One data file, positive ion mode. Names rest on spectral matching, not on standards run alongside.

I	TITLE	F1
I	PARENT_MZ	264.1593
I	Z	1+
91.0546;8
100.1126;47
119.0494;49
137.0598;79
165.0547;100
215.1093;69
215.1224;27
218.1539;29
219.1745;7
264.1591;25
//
C15H22NO3+; most likely C15H21NO3 as [M+H]+. No structure assigned. Class: Carboxylic acids and derivatives. Eluted at 723 s.
Peaks:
  91.0546 C7H7+ (loss of C8H15NO3)
  100.1126 C6H14N+ (loss of C9H8O3)
  119.0494 C8H7O+ (loss of C7H15NO2)
  137.0598 C8H9O2+ (loss of C7H13NO)
  165.0547 C9H9O3+ (loss of C6H13N)
  218.1539 C14H20NO+ (loss of CH2O2)
  264.1591 precursor
Structure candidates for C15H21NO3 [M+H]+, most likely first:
  2-(cyclohexylamino)-2-(4-hydroxyphenyl)propanoic acid, CC(NC1CCCCC1)(C(=O)O)c1ccc(O)cc1 (21%)
  not listed (79%)

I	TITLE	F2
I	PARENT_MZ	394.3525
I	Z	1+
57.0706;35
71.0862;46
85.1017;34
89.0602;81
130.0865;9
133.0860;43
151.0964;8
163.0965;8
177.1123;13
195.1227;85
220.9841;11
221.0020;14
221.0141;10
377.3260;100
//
C21H48NO5+; most likely C21H44O5 as [M+NH4]+. No structure assigned. Eluted at 651 s.
Peaks:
  57.0706 C4H9+
  71.0862 C5H11+
  85.1017 C6H13+
  151.0964 C6H15O4+
  163.0965 C7H15O4+
  195.1227 C8H19O5+ (loss of C13H29N)
  377.3260 C21H45O5+ (loss of NH3)
Structure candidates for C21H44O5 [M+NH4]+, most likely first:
  2-[2-[2-(2-tridecoxyethoxy)ethoxy]ethoxy]ethanol, CCCCCCCCCCCCCOCCOCCOCCOCCO (30%)
  2-[2-[2-[2-(11-methyldodecoxy)ethoxy]ethoxy]ethoxy]ethanol, CC(C)CCCCCCCCCCOCCOCCOCCOCCO (5%)
  not listed (65%)

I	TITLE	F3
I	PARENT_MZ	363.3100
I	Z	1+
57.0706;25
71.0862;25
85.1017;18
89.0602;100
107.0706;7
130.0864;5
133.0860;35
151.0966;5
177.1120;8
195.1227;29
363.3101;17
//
Neutral formula C20H42O5 ([M+H]+); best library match 3,6,9,12-Tetraoxatetracosan-1-ol, SMILES CCCCCCCCCCCCOCCOCCOCCOCCO. Chain, branch and double-bond positions are not determined. Eluted at 653 s.
Peaks:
  57.0706 C4H9+
  71.0862 C5H11+
  85.1017 C6H13+
  107.0706 C4H11O3+
  151.0966 C6H15O4+
  195.1227 C8H19O5+ (loss of C12H24)
  363.3101 precursor

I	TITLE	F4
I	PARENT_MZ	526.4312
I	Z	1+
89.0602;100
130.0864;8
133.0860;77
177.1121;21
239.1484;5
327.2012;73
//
C27H60NO8+; most likely C27H56O8 as [M+NH4]+. No structure assigned. Eluted at 661 s.
Peaks:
  327.2012 C14H31O8+ (loss of C13H29N)
Structure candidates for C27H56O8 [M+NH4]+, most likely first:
  CCCCCCCCCCCCCOCCOCCOCCOCCOCCOCCOCCO (19%)
  CCCCCCCCCCCC(C)OCCOCCOCCOCCOCCOCCOCCO (in silico) (10%)
  not listed (71%)

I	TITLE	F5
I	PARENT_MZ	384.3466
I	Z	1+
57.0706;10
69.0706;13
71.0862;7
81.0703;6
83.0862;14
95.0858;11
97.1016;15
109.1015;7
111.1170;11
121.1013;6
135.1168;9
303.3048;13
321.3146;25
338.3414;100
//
C23H46NO3+; most likely C23H45NO3 as [M+H]+. No structure assigned. Eluted at 711 s.
Peaks:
  57.0706 C4H9+
  69.0706 C5H9+
  71.0862 C5H11+
  81.0703 C6H9+
  83.0862 C6H11+
  95.0858 C7H11+
  97.1016 C7H13+
  109.1015 C8H13+
  111.1170 C8H15+
  121.1013 C9H13+
  135.1168 C10H15+
  303.3048 C22H39+ (loss of CH7NO3)
  338.3414 C22H44NO+ (loss of CH2O2)
Structure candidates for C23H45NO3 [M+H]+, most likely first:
  23-amino-23-oxotricosanoic acid, NC(=O)CCCCCCCCCCCCCCCCCCCCCC(=O)O (14%)
  not listed (86%)

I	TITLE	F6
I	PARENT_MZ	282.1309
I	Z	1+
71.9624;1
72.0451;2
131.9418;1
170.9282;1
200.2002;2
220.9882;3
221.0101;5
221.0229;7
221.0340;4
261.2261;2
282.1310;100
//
No confident match or formula. Eluted at 722 s.

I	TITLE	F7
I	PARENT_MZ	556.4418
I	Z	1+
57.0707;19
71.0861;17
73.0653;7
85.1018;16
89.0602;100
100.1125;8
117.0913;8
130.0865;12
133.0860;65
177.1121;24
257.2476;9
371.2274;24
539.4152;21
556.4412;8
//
Ion formula C28H62NO9+; adduct and structure open. Eluted at 649 s.
Peaks:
  57.0707 C4H9+
  71.0861 C5H11+
  73.0653 C4H9O+
  85.1018 C6H13+
  89.0602 C4H9O2+
  117.0913 C6H13O2+
  133.0860 C6H13O3+
  177.1121 C8H17O4+
  257.2476 C16H33O2+
  371.2274 C16H35O9+ (loss of C12H27N)
  539.4152 C28H59O9+ (loss of NH3)
  556.4412 precursor

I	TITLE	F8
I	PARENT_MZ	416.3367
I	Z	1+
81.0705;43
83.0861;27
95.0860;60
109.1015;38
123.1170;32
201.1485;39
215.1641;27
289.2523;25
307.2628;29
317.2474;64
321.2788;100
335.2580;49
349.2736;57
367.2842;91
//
Ion formula C23H46NO5+; adduct and structure open. Eluted at 662 s.
Peaks:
  81.0705 C6H9+
  83.0861 C6H11+
  95.0860 C7H11+
  109.1015 C8H13+
  123.1170 C9H15+
  201.1485 C11H21O3+
  215.1641 C12H23O3+
  289.2523 C20H33O+ (loss of C3H13NO4)
  317.2474 C21H33O2+ (loss of C2H13NO3)
  321.2788 C21H37O2+ (loss of C2H9NO3)
  335.2580 C21H35O3+ (loss of C2H11NO2)
  349.2736 C22H37O3+ (loss of CH9NO2)
  367.2842 C22H39O4+ (loss of CH7NO)

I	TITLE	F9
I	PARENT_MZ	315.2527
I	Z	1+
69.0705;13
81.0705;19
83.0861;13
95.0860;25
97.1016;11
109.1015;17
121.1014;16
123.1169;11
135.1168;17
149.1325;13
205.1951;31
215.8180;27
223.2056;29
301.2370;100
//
C18H35O4+; most likely C18H34O4 as [M+H]+. No structure assigned. Eluted at 675 s.
Peaks:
  69.0705 C5H9+
  81.0705 C6H9+
  83.0861 C6H11+
  95.0860 C7H11+
  97.1016 C7H13+
  109.1015 C8H13+
  121.1014 C9H13+ (loss of C9H22O4)
  123.1169 C9H15+ (loss of C9H20O4)
  135.1168 C10H15+ (loss of C8H20O4)
  149.1325 C11H17+ (loss of C7H18O4)
  205.1951 C15H25+ (loss of C3H10O4)
  223.2056 C15H27O+ (loss of C3H8O3)
  301.2370 C17H33O4+ (loss of CH2)

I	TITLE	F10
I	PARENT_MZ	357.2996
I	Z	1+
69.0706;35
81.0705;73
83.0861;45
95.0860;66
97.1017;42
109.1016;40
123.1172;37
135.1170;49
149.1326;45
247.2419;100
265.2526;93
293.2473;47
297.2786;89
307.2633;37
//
C21H41O4+; most likely C21H40O4 as [M+H]+. No structure assigned. Eluted at 709 s.
Peaks:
  69.0706 C5H9+
  81.0705 C6H9+
  83.0861 C6H11+
  95.0860 C7H11+
  97.1017 C7H13+
  109.1016 C8H13+
  123.1172 C9H15+
  135.1170 C10H15+
  149.1326 C11H17+
  247.2419 C18H31+ (loss of C3H10O4)
  265.2526 C18H33O+ (loss of C3H8O3)
  293.2473 C19H33O2+ (loss of C2H8O2)
  297.2786 C19H37O2+ (loss of C2H4O2)
  307.2633 C20H35O2+ (loss of CH6O2)

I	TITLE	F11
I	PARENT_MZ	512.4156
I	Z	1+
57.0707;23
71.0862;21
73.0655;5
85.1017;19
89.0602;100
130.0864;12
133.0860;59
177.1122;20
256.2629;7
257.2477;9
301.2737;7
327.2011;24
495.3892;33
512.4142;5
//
Ion formula C26H58NO8+; adduct and structure open. Eluted at 650 s.
Peaks:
  57.0707 C4H9+
  71.0862 C5H11+
  73.0655 C4H9O+
  85.1017 C6H13+
  89.0602 C4H9O2+
  133.0860 C6H13O3+
  177.1122 C8H17O4+
  257.2477 C16H33O2+
  327.2011 C14H31O8+ (loss of C12H27N)
  495.3892 C26H55O8+ (loss of NH3)
  512.4142 precursor

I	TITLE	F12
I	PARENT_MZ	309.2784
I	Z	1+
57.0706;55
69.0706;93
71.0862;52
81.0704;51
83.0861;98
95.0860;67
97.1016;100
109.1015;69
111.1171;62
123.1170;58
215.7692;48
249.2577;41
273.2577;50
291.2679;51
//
Ion formula C20H37O2+; adduct and structure open. Class: Fatty Acyls. Possibly formed in the source. Eluted at 665 s.
Peaks:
  57.0706 C4H9+
  69.0706 C5H9+
  71.0862 C5H11+
  81.0704 C6H9+
  83.0861 C6H11+
  95.0860 C7H11+
  97.1016 C7H13+
  109.1015 C8H13+
  111.1171 C8H15+ (loss of C12H22O2)
  123.1170 C9H15+ (loss of C11H22O2)
  249.2577 C18H33+ (loss of C2H4O2)
  273.2577 C20H33+ (loss of 2 H2O)

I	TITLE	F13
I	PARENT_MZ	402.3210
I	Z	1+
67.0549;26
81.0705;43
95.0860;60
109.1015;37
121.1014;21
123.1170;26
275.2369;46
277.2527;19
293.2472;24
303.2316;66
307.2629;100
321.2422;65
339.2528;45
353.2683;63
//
Ion formula C22H44NO5+; adduct and structure open. Eluted at 660 s.
Peaks:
  67.0549 C5H7+
  81.0705 C6H9+
  95.0860 C7H11+
  109.1015 C8H13+
  121.1014 C9H13+
  123.1170 C9H15+
  275.2369 C19H31O+ (loss of C3H13NO4)
  277.2527 C19H33O+ (loss of C3H11NO4)
  293.2472 C19H33O2+ (loss of C3H11NO3)
  303.2316 C20H31O2+ (loss of C2H13NO3)
  307.2629 C20H35O2+ (loss of C2H9NO3)
  321.2422 C20H33O3+ (loss of C2H11NO2)
  339.2528 C20H35O4+ (loss of C2H9NO)
  353.2683 C21H37O4+ (loss of CH7NO)

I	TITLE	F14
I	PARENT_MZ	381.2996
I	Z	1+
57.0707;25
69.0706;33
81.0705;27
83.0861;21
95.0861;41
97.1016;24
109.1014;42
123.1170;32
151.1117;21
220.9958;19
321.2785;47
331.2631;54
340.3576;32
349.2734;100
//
Ion formula C23H41O4+; adduct and structure open. Eluted at 667 s.
Peaks:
  57.0707 C4H9+
  69.0706 C5H9+
  81.0705 C6H9+
  83.0861 C6H11+
  95.0861 C7H11+
  97.1016 C7H13+
  109.1014 C8H13+
  123.1170 C9H15+
  151.1117 C10H15O+
  321.2785 C21H37O2+ (loss of C2H4O2)
  331.2631 C22H35O2+ (loss of CH6O2)
  349.2734 C22H37O3+ (loss of CH4O)

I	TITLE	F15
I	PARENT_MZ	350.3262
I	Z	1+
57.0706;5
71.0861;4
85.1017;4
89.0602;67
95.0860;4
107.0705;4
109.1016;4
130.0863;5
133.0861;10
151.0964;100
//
C19H44NO4+; most likely C19H40O4 as [M+NH4]+. No structure assigned. Class: Organooxygen compounds. Eluted at 664 s.
Peaks:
  57.0706 C4H9+
  71.0861 C5H11+
  85.1017 C6H13+
  95.0860 C7H11+
  107.0705 C4H11O3+
  109.1016 C8H13+
  151.0964 C6H15O4+ (loss of C13H29N)
Structure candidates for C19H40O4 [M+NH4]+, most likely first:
  2-[2-(2-tridecoxyethoxy)ethoxy]ethanol, CCCCCCCCCCCCCOCCOCCOCCO (50%)
  not listed (50%)

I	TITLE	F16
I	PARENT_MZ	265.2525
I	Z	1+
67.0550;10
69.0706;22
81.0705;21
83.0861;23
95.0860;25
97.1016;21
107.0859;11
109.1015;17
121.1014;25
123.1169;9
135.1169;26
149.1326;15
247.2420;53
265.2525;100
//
Ion formula C18H33O+; adduct and structure open. Eluted at 677 s.
Peaks:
  67.0550 C5H7+ (loss of C13H26O)
  69.0706 C5H9+ (loss of C13H24O)
  81.0705 C6H9+ (loss of C12H24O)
  83.0861 C6H11+ (loss of C12H22O)
  95.0860 C7H11+ (loss of C11H22O)
  97.1016 C7H13+ (loss of C11H20O)
  107.0859 C8H11+ (loss of C10H22O)
  109.1015 C8H13+ (loss of C10H20O)
  121.1014 C9H13+ (loss of C9H20O)
  123.1169 C9H15+ (loss of C9H18O)
  135.1169 C10H15+ (loss of C8H18O)
  149.1326 C11H17+ (loss of C7H16O)
  247.2420 C18H31+ (loss of H2O)
  265.2525 precursor

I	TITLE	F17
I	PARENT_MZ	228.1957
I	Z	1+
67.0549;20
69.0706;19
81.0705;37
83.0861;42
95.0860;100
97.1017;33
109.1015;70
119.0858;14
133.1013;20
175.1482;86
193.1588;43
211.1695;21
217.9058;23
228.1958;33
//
Ion formula C13H26NO2+; adduct and structure open. Eluted at 701 s.
Peaks:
  67.0549 C5H7+ (loss of C8H19NO2)
  69.0706 C5H9+ (loss of C8H17NO2)
  81.0705 C6H9+ (loss of C7H17NO2)
  83.0861 C6H11+ (loss of C7H15NO2)
  95.0860 C7H11+ (loss of C6H15NO2)
  97.1017 C7H13+ (loss of C6H13NO2)
  109.1015 C8H13+ (loss of C5H13NO2)
  119.0858 C9H11+ (loss of C4H15NO2)
  133.1013 C10H13+ (loss of C3H13NO2)
  175.1482 C13H19+ (loss of 2 H2O + NH3)
  193.1588 C13H21O+ (loss of H2O + NH3)
  211.1695 C13H23O2+ (loss of NH3)
  228.1958 precursor

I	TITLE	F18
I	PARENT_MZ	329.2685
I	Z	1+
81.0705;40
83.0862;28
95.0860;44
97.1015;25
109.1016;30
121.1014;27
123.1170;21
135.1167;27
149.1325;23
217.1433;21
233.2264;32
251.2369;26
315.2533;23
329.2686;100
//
C19H37O4+; most likely C19H36O4 as [M+H]+. No structure assigned. Eluted at 683 s.
Peaks:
  81.0705 C6H9+
  83.0862 C6H11+
  95.0860 C7H11+
  97.1015 C7H13+
  109.1016 C8H13+
  121.1014 C9H13+
  123.1170 C9H15+
  135.1167 C10H15+ (loss of C9H22O4)
  149.1325 C11H17+ (loss of C8H20O4)
  217.1433 C11H21O4+ (loss of C8H16)
  233.2264 C17H29+ (loss of C2H8O4)
  251.2369 C17H31O+ (loss of C2H6O3)
  315.2533 C18H35O4+ (loss of CH2)
  329.2686 precursor

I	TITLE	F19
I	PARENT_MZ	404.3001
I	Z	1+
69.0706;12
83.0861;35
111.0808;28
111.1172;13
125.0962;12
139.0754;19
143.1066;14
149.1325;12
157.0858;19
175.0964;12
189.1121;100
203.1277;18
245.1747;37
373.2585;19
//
Ion formula C21H42NO6+; adduct and structure open. Eluted at 647 s.
Peaks:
  69.0706 C5H9+
  83.0861 C6H11+
  111.0808 C7H11O+
  111.1172 C8H15+
  125.0962 C8H13O+
  139.0754 C8H11O2+
  143.1066 C8H15O2+
  149.1325 C11H17+
  157.0858 C8H13O3+
  175.0964 C8H15O4+
  189.1121 C9H17O4+
  203.1277 C10H19O4+
  245.1747 C13H25O4+ (loss of C8H17NO2)
  373.2585 C20H37O6+ (loss of CH5N)

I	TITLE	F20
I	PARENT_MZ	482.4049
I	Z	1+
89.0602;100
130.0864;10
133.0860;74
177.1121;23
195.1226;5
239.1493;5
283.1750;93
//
C25H56NO7+; most likely C25H52O7 as [M+NH4]+. No structure assigned. Class: Organooxygen compounds. Eluted at 662 s.
Peaks:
  195.1226 C8H19O5+
  239.1493 C10H23O6+
  283.1750 C12H27O7+ (loss of C13H29N)
Structure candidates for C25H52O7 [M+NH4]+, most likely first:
  CCCCCCCCCCCCCOCCOCCOCCOCCOCCOCCO (28%)
  CCCCCCCCCCCC(C)OCCOCCOCCOCCOCCOCCO (in silico) (6%)
  not listed (66%)

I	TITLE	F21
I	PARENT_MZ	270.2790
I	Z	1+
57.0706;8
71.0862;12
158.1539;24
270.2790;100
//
C17H36NO+; most likely C17H35NO as [M+H]+. No structure assigned. Eluted at 677 s.
Peaks:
  57.0706 C4H9+
  71.0862 C5H11+ (loss of C12H25NO)
  158.1539 C9H20NO+ (loss of C8H16)
  270.2790 precursor
Structure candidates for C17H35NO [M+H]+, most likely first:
  N,N-bis(2-ethylhexyl)formamide, CCCCC(CC)CN(C=O)CC(CC)CCCC (28%)
  N,N-dioctylformamide, CCCCCCCCN(C=O)CCCCCCCC (6%)
  N-octylnonanamide, CCCCCCCCNC(=O)CCCCCCCC (4%)
  not listed (62%)

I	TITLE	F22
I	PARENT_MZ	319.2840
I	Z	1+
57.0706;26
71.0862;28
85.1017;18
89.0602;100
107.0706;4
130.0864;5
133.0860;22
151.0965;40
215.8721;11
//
[M+H]+, C18H38O4, CCCCCCCCCCCCOCCOCCOCCO, Triethylene Glycol Monododecyl Ether [level 2] The spectrum does not place double bonds or branches. Eluted at 654 s.
Peaks:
  57.0706 C4H9+
  71.0862 C5H11+
  85.1017 C6H13+
  107.0706 C4H11O3+
  151.0965 C6H15O4+ (loss of C12H24)

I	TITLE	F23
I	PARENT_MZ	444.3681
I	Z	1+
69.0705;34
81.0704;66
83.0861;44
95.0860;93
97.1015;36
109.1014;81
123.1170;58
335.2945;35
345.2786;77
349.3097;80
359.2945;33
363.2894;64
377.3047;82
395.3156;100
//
C25H50NO5+; most likely C25H46O5 as [M+NH4]+. No structure assigned. Eluted at 686 s.
Peaks:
  69.0705 C5H9+
  81.0704 C6H9+
  83.0861 C6H11+
  95.0860 C7H11+
  97.1015 C7H13+
  109.1014 C8H13+
  123.1170 C9H15+
  335.2945 C22H39O2+ (loss of C3H11NO3)
  345.2786 C23H37O2+ (loss of C2H13NO3)
  359.2945 C24H39O2+ (loss of CH11NO3)
  363.2894 C23H39O3+ (loss of C2H11NO2)
  377.3047 C24H41O3+ (loss of CH9NO2)
  395.3156 C24H43O4+ (loss of CH7NO)

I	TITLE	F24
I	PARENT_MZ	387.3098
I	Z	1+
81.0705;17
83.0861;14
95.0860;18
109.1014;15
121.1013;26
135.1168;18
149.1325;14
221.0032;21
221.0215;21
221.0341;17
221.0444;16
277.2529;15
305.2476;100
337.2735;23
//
C22H43O5+; most likely C22H42O5 as [M+H]+. No structure assigned. Eluted at 681 s.
Peaks:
  81.0705 C6H9+
  83.0861 C6H11+
  95.0860 C7H11+
  109.1014 C8H13+
  121.1013 C9H13+
  135.1168 C10H15+
  149.1325 C11H17+
  277.2529 C19H33O+ (loss of C3H10O4)
  305.2476 C20H33O2+ (loss of C2H10O3)
  337.2735 C21H37O3+ (loss of CH6O2)

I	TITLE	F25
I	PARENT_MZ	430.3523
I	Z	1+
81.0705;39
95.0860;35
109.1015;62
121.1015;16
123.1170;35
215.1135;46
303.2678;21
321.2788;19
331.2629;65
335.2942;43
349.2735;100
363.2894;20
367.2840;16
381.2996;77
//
C24H48NO5+; most likely C24H44O5 as [M+NH4]+. No structure assigned. Eluted at 679 s.
Peaks:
  81.0705 C6H9+
  95.0860 C7H11+
  109.1015 C8H13+
  121.1015 C9H13+
  123.1170 C9H15+
  321.2788 C21H37O2+ (loss of C3H11NO3)
  331.2629 C22H35O2+ (loss of C2H13NO3)
  335.2942 C22H39O2+ (loss of C2H9NO3)
  349.2735 C22H37O3+ (loss of C2H11NO2)
  363.2894 C23H39O3+ (loss of CH9NO2)
  367.2840 C22H39O4+ (loss of C2H9NO)

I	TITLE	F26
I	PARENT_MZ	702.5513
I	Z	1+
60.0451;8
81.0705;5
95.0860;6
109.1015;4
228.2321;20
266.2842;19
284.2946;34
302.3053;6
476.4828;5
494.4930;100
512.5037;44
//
C39H76NO9+; most likely C39H75NO9 as [M+H]+. No structure assigned. Eluted at 669 s.
Peaks:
  60.0451 C2H6NO+
  81.0705 C6H9+
  95.0860 C7H11+
  109.1015 C8H13+
  228.2321 C14H30NO+
  266.2842 C18H36N+
  284.2946 C18H38NO+
  302.3053 C18H40NO2+
  476.4828 C32H62NO+
  494.4930 C32H64NO2+
  512.5037 C32H66NO3+ (loss of C7H10O6)

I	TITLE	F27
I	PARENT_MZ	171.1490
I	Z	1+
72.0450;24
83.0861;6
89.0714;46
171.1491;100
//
C9H19N2O+; most likely C9H18N2O as [M+H]+. No structure assigned. Eluted at 665 s.
Peaks:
  72.0450 C3H6NO+ (loss of C6H13N)
  83.0861 C6H11+ (loss of C3H8N2O)
  89.0714 C3H9N2O+ (loss of C6H10)
  171.1491 precursor
Structure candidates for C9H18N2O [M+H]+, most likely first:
  3-Cyclohexyl-1,1-dimethylurea, CN(C)C(=O)NC1CCCCC1 (28%)
  not listed (72%)

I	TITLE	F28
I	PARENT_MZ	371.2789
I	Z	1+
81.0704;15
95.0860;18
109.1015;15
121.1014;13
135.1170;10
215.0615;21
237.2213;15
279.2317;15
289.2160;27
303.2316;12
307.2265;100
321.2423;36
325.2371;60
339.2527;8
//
C21H39O5+; most likely C21H38O5 as [M+H]+. No structure assigned. Eluted at 653 s.
Peaks:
  81.0704 C6H9+
  95.0860 C7H11+
  109.1015 C8H13+
  121.1014 C9H13+
  135.1170 C10H15+
  237.2213 C16H29O+ (loss of C5H10O4)
  279.2317 C18H31O2+ (loss of C3H8O3)
  289.2160 C19H29O2+ (loss of C2H10O3)
  303.2316 C20H31O2+ (loss of CH8O3)
  307.2265 C19H31O3+ (loss of C2H8O2)
  321.2423 C20H33O3+ (loss of CH6O2)
  325.2371 C19H33O4+ (loss of C2H6O)
  339.2527 C20H35O4+ (loss of CH4O)

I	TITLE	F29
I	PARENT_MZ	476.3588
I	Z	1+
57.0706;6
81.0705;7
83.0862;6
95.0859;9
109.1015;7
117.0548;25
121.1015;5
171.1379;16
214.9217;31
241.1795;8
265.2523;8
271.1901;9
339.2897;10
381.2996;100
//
C25H50NO7+; most likely C25H46O7 as [M+NH4]+. No structure assigned. Eluted at 672 s.
Peaks:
  57.0706 C4H9+
  81.0705 C6H9+
  83.0862 C6H11+
  95.0859 C7H11+
  109.1015 C8H13+
  117.0548 C5H9O3+
  121.1015 C9H13+
  171.1379 C10H19O2+
  241.1795 C14H25O3+
  265.2523 C18H33O+
  271.1901 C15H27O4+
  339.2897 C21H39O3+ (loss of C4H11NO4)
  381.2996 C23H41O4+ (loss of C2H9NO3)
Structure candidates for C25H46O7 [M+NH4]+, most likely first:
  CCCCCCCCCCCCCCCC(CC(=O)OC(CO)COC(C)=O)OC(C)=O (9%)
  not listed (91%)

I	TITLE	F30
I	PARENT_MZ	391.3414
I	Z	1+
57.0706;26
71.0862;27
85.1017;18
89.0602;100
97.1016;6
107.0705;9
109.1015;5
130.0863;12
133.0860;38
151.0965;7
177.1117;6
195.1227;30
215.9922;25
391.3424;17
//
C22H47O5+; most likely C22H46O5 as [M+H]+. No structure assigned. Class: Organooxygen compounds. Eluted at 693 s.
Peaks:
  57.0706 C4H9+
  71.0862 C5H11+
  85.1017 C6H13+
  97.1016 C7H13+
  107.0705 C4H11O3+
  109.1015 C8H13+
  151.0965 C6H15O4+
  195.1227 C8H19O5+ (loss of C14H28)
  391.3424 precursor
Structure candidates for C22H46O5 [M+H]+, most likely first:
  2-[2-[2-(2-tetradecoxyethoxy)ethoxy]ethoxy]ethanol, CCCCCCCCCCCCCCOCCOCCOCCOCCO (61%)
  not listed (39%)

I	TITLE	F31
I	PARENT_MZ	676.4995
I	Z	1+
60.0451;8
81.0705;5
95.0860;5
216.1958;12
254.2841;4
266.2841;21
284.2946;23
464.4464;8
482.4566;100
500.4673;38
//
C36H70NO10+; most likely C36H69NO10 as [M+H]+. No structure assigned. Eluted at 649 s.
Peaks:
  60.0451 C2H6NO+
  81.0705 C6H9+
  95.0860 C7H11+
  216.1958 C12H26NO2+
  254.2841 C17H36N+
  266.2841 C18H36N+
  284.2946 C18H38NO+
  464.4464 C30H58NO2+
  482.4566 C30H60NO3+ (loss of C6H10O7)
  500.4673 C30H62NO4+ (loss of C6H8O6)
Structure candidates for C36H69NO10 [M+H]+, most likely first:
  CCCCCCCCCCCCCCCC(O)C(COC1OC(C(=O)O)C(O)C(O)C1O)NC(=O)C(O)CCCCCCCCCC (in silico) (19%)
  not listed (81%)

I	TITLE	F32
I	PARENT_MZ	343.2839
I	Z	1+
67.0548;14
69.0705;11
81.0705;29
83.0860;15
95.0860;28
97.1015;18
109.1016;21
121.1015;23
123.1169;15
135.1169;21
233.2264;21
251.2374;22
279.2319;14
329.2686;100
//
C20H39O4+; most likely C20H38O4 as [M+H]+. No structure assigned. Eluted at 703 s.
Peaks:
  67.0548 C5H7+
  69.0705 C5H9+
  81.0705 C6H9+
  83.0860 C6H11+
  95.0860 C7H11+
  97.1015 C7H13+
  109.1016 C8H13+
  121.1015 C9H13+
  123.1169 C9H15+
  135.1169 C10H15+
  233.2264 C17H29+ (loss of C3H10O4)
  251.2374 C17H31O+ (loss of C3H8O3)
  279.2319 C18H31O2+ (loss of C2H8O2)
  329.2686 C19H37O4+ (loss of CH2)
Structure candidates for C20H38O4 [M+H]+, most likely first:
  Dimethyl octadecanedioate, COC(=O)CCCCCCCCCCCCCCCCC(=O)OC (15%)
  not listed (85%)

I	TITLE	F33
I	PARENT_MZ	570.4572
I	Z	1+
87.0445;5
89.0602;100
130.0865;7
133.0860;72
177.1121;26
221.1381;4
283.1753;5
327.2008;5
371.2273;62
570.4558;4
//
C29H64NO9+; most likely C29H60O9 as [M+NH4]+. No structure assigned. Eluted at 661 s.
Peaks:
  87.0445 C4H7O2+
  89.0602 C4H9O2+
  133.0860 C6H13O3+
  177.1121 C8H17O4+
  221.1381 C10H21O5+
  283.1753 C12H27O7+
  371.2273 C16H35O9+ (loss of C13H29N)
  570.4558 precursor
Structure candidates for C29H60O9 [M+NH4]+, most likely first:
  CCCCCCCCCCCC(C)OCCOCCOCCOCCOCCOCCOCCOCCO (26%)
  CCCCCCCCCCCCCOCCOCCOCCOCCOCCOCCOCCOCCO (14%)
  CCCCCCCCCCC(CC)OCCOCCOCCOCCOCCOCCOCCOCCO (in silico) (4%)
  CCCCCCC(CCCCCC)OCCOCCOCCOCCOCCOCCOCCOCCO (in silico) (3%)
  not listed (53%)

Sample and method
Source given for the study: environmental samples
Study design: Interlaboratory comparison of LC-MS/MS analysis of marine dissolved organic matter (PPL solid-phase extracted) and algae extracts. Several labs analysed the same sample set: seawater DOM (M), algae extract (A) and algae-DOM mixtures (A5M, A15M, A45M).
Method: laboratory 8
Material: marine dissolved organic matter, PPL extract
Extract: PPL solid-phase extraction
Study: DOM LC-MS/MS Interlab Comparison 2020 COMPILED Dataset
Tags: Dissolved Organic Matter, interlab comparison
Accession: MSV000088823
